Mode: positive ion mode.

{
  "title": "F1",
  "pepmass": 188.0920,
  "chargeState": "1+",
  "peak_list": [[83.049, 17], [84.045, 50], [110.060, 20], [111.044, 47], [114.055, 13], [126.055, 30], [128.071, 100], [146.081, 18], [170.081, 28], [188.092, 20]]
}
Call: Tentative: Alaremycin 2 (C8H13NO4, [M+H]+), CC(=O)NC(C)C(=O)CCC(=O)O, or a close isomer. It comes off at 76 s.
Annotated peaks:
- 83.049 C5H7O+ (C3H7NO3 lost)
- 110.060 C6H8NO+ (C2H6O3 lost)
- 111.044 C6H7O2+ (C2H7NO2 lost)
- 128.071 C6H10NO2+ (C2H4O2 lost)
- 146.081 C6H12NO3+ (C2H2O lost)
- 170.081 C8H12NO3+ (H2O lost)
- 188.092 precursor

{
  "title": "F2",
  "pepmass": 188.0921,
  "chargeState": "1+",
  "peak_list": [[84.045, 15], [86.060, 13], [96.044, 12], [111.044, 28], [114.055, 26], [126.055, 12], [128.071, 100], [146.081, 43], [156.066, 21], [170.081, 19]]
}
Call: Level 3: C8H13NO4 | [M+H]+ | Alaremycin 2 or isomer | CC(=O)NC(C)C(=O)CCC(=O)O. It comes off at 82 s.
Annotated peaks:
- 86.060 C4H8NO+ (C4H6O3 lost)
- 111.044 C6H7O2+ (C2H7NO2 lost)
- 128.071 C6H10NO2+ (C2H4O2 lost)
- 146.081 C6H12NO3+ (C2H2O lost)
- 170.081 C8H12NO3+ (H2O lost)

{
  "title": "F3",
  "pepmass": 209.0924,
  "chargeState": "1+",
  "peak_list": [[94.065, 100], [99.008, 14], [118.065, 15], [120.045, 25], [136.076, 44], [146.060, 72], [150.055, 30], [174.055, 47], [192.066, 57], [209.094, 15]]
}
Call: [M+H]+ of Kynurenine (C10H12N2O3); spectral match. Nc1ccccc1C(=O)CC(N)C(=O)O. It comes off at 86 s.
Annotated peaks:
- 94.065 C6H8N+ (*c1ccccc1N)
- 99.008 C4H3O3+ (C6H10N2 lost)
- 118.065 C8H8N+ (C2H5NO3 lost)
- 120.045 C7H6NO+ (*C(=O)c1ccccc1N)
- 136.076 C8H10NO+ (*CC(=O)c1ccccc1N)
- 146.060 C9H8NO+ (CH5NO2 lost)
- 150.055 C8H8NO2+ (C2H5NO lost)
- 174.055 C10H8NO2+ (H2O + NH3 lost)
- 192.066 C10H10NO3+ (NH3 lost)
- 209.094 precursor

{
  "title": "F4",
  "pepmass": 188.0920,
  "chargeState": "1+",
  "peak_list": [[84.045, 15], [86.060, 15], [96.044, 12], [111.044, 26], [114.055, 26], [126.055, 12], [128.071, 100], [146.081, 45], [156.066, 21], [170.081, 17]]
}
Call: Level 3: C8H13NO4 | [M+H]+ | Alaremycin 2 or isomer | CC(=O)NC(C)C(=O)CCC(=O)O. It comes off at 88 s.
Annotated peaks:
- 86.060 C4H8NO+ (C4H6O3 lost)
- 111.044 C6H7O2+ (C2H7NO2 lost)
- 128.071 C6H10NO2+ (C2H4O2 lost)
- 146.081 C6H12NO3+ (C2H2O lost)
- 170.081 C8H12NO3+ (H2O lost)

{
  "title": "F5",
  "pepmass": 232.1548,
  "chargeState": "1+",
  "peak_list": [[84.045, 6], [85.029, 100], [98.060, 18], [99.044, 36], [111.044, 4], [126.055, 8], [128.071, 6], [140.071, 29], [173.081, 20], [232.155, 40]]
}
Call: [M+H]+ of CAR 4:0, C11H21NO4 (rule-based lipid annotation). It comes off at 122 s.
Annotated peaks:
- 84.045 C4H6NO+ (C7H16O3 lost)
- 85.029 C4H5O2+ (C7H17NO2 lost)
- 98.060 C5H8NO+ (C6H14O3 lost)
- 99.044 C5H7O2+ (C6H15NO2 lost)
- 111.044 C6H7O2+ (C5H15NO2 lost)
- 126.055 C6H8NO2+ (C5H14O2 lost)
- 128.071 C6H10NO2+ (C5H12O2 lost)
- 173.081 C8H13O4+ (C3H9N lost)
- 232.155 precursor

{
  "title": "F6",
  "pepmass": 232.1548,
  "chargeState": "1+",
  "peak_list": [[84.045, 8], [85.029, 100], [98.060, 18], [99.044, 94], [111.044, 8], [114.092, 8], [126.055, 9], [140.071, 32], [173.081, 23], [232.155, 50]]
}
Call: Level 3: CAR 4:0 | C11H21NO4 | [M+H]+. It comes off at 128 s.
Annotated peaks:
- 84.045 C4H6NO+ (C7H16O3 lost)
- 85.029 C4H5O2+ (C7H17NO2 lost)
- 98.060 C5H8NO+ (C6H14O3 lost)
- 99.044 C5H7O2+ (C6H15NO2 lost)
- 111.044 C6H7O2+ (C5H15NO2 lost)
- 114.092 C6H12NO+ (C5H10O3 lost)
- 126.055 C6H8NO2+ (C5H14O2 lost)
- 173.081 C8H13O4+ (C3H9N lost)
- 232.155 precursor

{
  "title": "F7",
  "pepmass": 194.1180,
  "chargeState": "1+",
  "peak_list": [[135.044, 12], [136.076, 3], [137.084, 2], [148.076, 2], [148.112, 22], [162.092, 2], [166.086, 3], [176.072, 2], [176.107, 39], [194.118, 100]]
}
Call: No confident match or formula. It comes off at 129 s.

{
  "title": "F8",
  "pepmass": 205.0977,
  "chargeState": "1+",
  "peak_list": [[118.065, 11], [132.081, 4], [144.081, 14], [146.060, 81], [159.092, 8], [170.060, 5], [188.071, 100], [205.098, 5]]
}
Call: Tryptophan, C11H12N2O2, [M+H]+, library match (level 2). SMILES NC(Cc1c[nH]c2ccccc12)C(=O)O Alternative with the same formula: O=C(O)CNCc1c[nH]c2ccccc12. It comes off at 150 s.
Annotated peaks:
- 118.065 C8H8N+ (C3H5NO2 lost)
- 132.081 C9H10N+ (C2H3NO2 lost)
- 144.081 C10H10N+ (CH3NO2 lost)
- 146.060 C9H8NO+ (C2H5NO lost)
- 159.092 C10H11N2+ (CH2O2 lost)
- 170.060 C11H8NO+ (H2O + NH3 lost)
- 188.071 C11H10NO2+ (NH3 lost)
- 205.098 precursor

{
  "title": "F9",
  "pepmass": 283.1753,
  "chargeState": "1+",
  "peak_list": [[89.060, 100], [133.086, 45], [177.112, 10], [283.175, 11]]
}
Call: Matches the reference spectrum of Hexaethylene glycol. Formula C12H26O7, ion [M+H]+, structure C(CO)OCCOCCOCCOCCOCCO. It comes off at 173 s.
Annotated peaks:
- 89.060 C4H9O2+ (*CCOCCO)
- 133.086 C6H13O3+ (*CCOCCOCCO)
- 177.112 C8H17O4+ (*CCOCCOCCOCCO)
- 283.175 precursor

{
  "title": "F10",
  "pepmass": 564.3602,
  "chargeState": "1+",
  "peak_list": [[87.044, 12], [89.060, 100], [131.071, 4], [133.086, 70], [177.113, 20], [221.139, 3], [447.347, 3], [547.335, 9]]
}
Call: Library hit: dodecaethylene glycol; C24H50O13; [M+NH4]+; OCCOCCOCCOCCOCCOCCOCCOCCOCCOCCOCCOCCO. It comes off at 271 s.
Annotated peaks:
- 87.044 C4H7O2+
- 89.060 C4H9O2+ (*CCOCCO)
- 131.071 C6H11O3+
- 133.086 C6H13O3+ (*CCOCCOCCO)
- 177.113 C8H17O4+ (*CCOCCOCCOCCO)
- 221.139 C10H21O5+ (*CCOCCOCCOCCOCCO)
- 547.335 C24H51O13+ (NH3 lost)

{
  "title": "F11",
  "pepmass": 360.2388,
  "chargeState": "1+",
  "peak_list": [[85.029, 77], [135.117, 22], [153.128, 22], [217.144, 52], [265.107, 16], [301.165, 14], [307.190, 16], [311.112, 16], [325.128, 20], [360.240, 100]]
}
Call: acylcarnitine; CAR 11:1;O2; C18H33NO6; [M+H]+. The places of the oxygens and of any double bond are not determined. It comes off at 339 s.
Annotated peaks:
- 85.029 C4H5O2+
- 135.117 C10H15+
- 153.128 C10H17O+
- 217.144 C11H21O4+ (C7H13NO2 lost)
- 301.165 C15H25O6+ (C3H9N lost)
- 307.190 C18H27O4+ (2 H2O + NH3 lost)
- 360.240 precursor

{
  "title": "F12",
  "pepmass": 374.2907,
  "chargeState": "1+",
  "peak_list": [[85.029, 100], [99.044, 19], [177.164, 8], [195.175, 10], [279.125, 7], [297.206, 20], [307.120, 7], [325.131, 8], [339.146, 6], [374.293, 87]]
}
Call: Level 3: CAR 13:0;O | C20H39NO5 | [M+H]+. It comes off at 406 s.
Annotated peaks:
- 85.029 C4H5O2+
- 99.044 C5H7O2+
- 177.164 C13H21+ (C7H19NO5 lost)
- 195.175 C13H23O+ (C7H17NO4 lost)
- 297.206 C17H29O4+ (C3H11NO lost)
- 374.293 precursor

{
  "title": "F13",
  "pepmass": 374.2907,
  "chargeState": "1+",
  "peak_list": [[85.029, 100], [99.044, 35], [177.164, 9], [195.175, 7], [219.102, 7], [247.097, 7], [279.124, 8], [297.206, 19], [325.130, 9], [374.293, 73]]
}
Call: Lipid: CAR 13:0;O (C20H39NO5, [M+H]+). It comes off at 418 s.
Annotated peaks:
- 85.029 C4H5O2+
- 99.044 C5H7O2+
- 177.164 C13H21+ (C7H19NO5 lost)
- 195.175 C13H23O+ (C7H17NO4 lost)
- 297.206 C17H29O4+ (C3H11NO lost)
- 374.293 precursor

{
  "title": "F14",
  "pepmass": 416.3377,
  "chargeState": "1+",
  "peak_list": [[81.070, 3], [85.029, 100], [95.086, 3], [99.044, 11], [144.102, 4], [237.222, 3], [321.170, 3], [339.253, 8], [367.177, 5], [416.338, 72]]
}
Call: Level 3: CAR 16:0;O | C23H45NO5 | [M+H]+. It comes off at 530 s.
Annotated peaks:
- 85.029 C4H5O2+
- 99.044 C5H7O2+
- 339.253 C20H35O4+ (C3H11NO lost)
- 416.338 precursor

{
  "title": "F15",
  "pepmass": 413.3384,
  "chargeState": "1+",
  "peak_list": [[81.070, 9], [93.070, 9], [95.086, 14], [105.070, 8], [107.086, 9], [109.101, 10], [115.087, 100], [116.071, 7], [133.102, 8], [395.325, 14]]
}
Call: No annotation. It comes off at 576 s.

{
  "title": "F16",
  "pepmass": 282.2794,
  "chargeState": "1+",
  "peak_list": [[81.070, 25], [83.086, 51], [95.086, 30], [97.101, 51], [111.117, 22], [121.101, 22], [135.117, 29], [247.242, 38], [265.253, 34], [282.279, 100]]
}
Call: FA 18:1 amide, C18H35NO, [M+H]+ (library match). It comes off at 678 s.
Annotated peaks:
- 81.070 C6H9+
- 83.086 C6H11+ (C12H25NO lost)
- 95.086 C7H11+ (C11H25NO lost)
- 97.101 C7H13+ (C11H23NO lost)
- 111.117 C8H15+ (C10H21NO lost)
- 121.101 C9H13+ (C9H23NO lost)
- 135.117 C10H15+ (C8H21NO lost)
- 247.242 C18H31+ (H2O + NH3 lost)
- 265.253 C18H33O+ (NH3 lost)
- 282.279 precursor

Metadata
Source given for the study: environmental samples
Instrument: Q Exactive
Setting: coral reef, Moorea
Material: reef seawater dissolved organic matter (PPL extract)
Extract: solid-phase extraction (PPL)
Dataset: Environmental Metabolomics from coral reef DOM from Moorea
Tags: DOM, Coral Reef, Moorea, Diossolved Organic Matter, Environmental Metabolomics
